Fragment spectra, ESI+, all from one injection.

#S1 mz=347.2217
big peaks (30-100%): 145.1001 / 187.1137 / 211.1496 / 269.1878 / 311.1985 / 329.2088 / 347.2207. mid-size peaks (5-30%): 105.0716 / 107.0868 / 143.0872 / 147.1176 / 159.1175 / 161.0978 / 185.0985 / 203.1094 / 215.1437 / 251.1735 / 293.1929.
The ion is C21H31O4+. (p = 0.99). tR 3.5 min.

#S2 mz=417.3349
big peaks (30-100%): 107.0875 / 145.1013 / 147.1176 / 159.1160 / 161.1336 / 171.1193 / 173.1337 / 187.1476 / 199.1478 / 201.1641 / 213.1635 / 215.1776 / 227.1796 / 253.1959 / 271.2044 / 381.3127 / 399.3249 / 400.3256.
The ion is C27H45O3+. Class: Steroids and steroid derivatives. (p = 1.00). tR 4.0 min.

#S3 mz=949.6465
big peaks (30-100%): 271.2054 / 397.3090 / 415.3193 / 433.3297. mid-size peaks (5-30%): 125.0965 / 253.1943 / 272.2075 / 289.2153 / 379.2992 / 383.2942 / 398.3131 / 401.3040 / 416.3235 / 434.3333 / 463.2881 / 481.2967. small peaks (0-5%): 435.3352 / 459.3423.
The ion is C54H90N2NaO10+. Another ion of the same compound would help confirm this. (p = 0.92). tR 5.0 min.

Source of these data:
Source given for the study: animalia
Mass spectrometer: maXis
Preparation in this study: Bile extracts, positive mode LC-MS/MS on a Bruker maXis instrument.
Method: positive mode LC-MS/MS, maXis
Material: bile
Data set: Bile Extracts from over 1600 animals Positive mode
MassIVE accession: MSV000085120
